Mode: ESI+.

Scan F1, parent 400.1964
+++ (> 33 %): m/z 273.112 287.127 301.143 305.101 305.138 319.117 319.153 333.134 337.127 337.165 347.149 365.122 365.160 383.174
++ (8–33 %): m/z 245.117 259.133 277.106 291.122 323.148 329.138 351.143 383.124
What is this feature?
C19H30NO8+; most likely C19H26O8 as [M+NH4]+. No structure assigned. It comes off at 5.5 min.
Annotated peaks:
- 365.160 C19H25O7+ (H2O + NH3 lost)
- 351.143 C18H23O7+ (CH7NO lost)
- 347.149 C19H23O6+ (2 H2O + NH3 lost)
- 337.165 C18H25O6+ (CH5NO2 lost)
- 337.127 C17H21O7+ (C2H9NO lost)
- 333.134 C18H21O6+ (CH9NO2 lost)
- 329.138 C19H21O5+ (H9NO3 lost)
- 323.148 C17H23O6+ (C2H7NO2 lost)
- 319.153 C18H23O5+ (CH7NO3 lost)
- 319.117 C17H19O6+ (C2H11NO2 lost)
- 305.138 C17H21O5+ (C2H9NO3 lost)
- 305.101 C16H17O6+ (C3H13NO2 lost)
- 301.143 C18H21O4+ (CH9NO4 lost)
- 291.122 C16H19O5+
- 287.127 C17H19O4+
- 273.112 C16H17O4+
- 259.133 C16H19O3+

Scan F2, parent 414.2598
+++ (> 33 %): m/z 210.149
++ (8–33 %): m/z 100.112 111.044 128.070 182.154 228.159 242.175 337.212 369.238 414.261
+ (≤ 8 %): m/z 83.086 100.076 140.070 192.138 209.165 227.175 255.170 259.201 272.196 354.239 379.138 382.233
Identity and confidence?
C20H36N3O6+; most likely C20H35N3O6 as [M+H]+. No structure assigned. It comes off at 5.4 min.
Annotated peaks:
- 414.261 C20H36N3O6+ precursor
- 382.233 C19H32N3O5+ (CH4O lost)
- 369.238 C19H33N2O5+ (CH3NO lost)
- 354.239 C18H32N3O4+ (C2H4O2 lost)
- 337.212 C18H29N2O4+ (C2H7NO2 lost)
- 255.170 C13H23N2O3+
- 242.175 C13H24NO3+
- 228.159 C12H22NO3+
- 227.175 C12H23N2O2+
- 210.149 C12H20NO2+
- 182.154 C11H20NO+
- 140.070 C7H10NO2+
- 128.070 C6H10NO2+
- 111.044 C6H7O2+
- 100.112 C6H14N+

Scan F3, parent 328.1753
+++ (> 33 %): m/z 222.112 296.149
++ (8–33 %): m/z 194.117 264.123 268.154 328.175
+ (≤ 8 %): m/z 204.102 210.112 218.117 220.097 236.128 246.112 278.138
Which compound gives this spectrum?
The ion is C16H26NO6+. It comes off at 5.5 min.
Annotated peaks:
- 328.175 C16H26NO6+ precursor
- 296.149 C15H22NO5+ (CH4O lost)
- 278.138 C15H20NO4+ (CH6O2 lost)
- 268.154 C14H22NO4+ (C2H4O2 lost)
- 264.123 C14H18NO4+ (C2H8O2 lost)
- 236.128 C13H18NO3+ (C3H8O3 lost)
- 222.112 C12H16NO3+
- 194.117 C11H16NO2+

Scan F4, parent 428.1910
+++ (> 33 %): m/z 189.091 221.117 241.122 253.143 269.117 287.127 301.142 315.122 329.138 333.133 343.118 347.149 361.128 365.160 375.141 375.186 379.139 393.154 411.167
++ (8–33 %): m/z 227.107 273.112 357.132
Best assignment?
C20H30NO9+; most likely C20H26O9 as [M+NH4]+. No structure assigned. It comes off at 5.5 min.
Annotated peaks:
- 393.154 C20H25O8+ (H2O + NH3 lost)
- 379.139 C19H23O8+ (CH7NO lost)
- 365.160 C19H25O7+ (CH5NO2 lost)
- 361.128 C19H21O7+ (CH9NO2 lost)
- 357.132 C20H21O6+ (H9NO3 lost)
- 347.149 C19H23O6+ (CH7NO3 lost)
- 343.118 C19H19O6+ (CH11NO3 lost)
- 333.133 C18H21O6+ (C2H9NO3 lost)
- 329.138 C19H21O5+ (CH9NO4 lost)
- 315.122 C18H19O5+
- 301.142 C18H21O4+
- 287.127 C17H19O4+
- 269.117 C17H17O3+
- 253.143 C14H21O4+
- 227.107 C15H15O2+
- 221.117 C13H17O3+
- 189.091 C12H13O2+

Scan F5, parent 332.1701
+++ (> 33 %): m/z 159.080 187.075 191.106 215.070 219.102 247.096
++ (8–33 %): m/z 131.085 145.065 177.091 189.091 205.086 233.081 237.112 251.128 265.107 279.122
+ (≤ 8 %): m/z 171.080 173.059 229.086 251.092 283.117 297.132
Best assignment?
C15H26NO7+; most likely C15H22O7 as [M+NH4]+. No structure assigned. It comes off at 5.5 min.
Annotated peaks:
- 297.132 C15H21O6+ (H2O + NH3 lost)
- 283.117 C14H19O6+ (CH7NO lost)
- 279.122 C15H19O5+ (2 H2O + NH3 lost)
- 265.107 C14H17O5+ (CH9NO2 lost)
- 251.128 C14H19O4+ (CH7NO3 lost)
- 247.096 C14H15O4+ (CH11NO3 lost)
- 237.112 C13H17O4+ (C2H9NO3 lost)
- 233.081 C13H13O4+ (C2H13NO3 lost)
- 229.086 C14H13O3+
- 219.102 C13H15O3+
- 215.070 C13H11O3+
- 205.086 C12H13O3+
- 191.106 C12H15O2+
- 189.091 C12H13O2+
- 187.075 C12H11O2+
- 177.091 C11H13O2+
- 173.059 C11H9O2+
- 171.080 C12H11O+
- 159.080 C11H11O+
- 145.065 C10H9O+
- 131.085 C10H11+

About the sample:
Source given for the study: environmental samples
Mass spectrometer: Q Exactive
Run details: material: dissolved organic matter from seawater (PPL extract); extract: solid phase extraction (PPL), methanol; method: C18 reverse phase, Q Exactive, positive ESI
Study: Lab ETNP 2017 and 2018
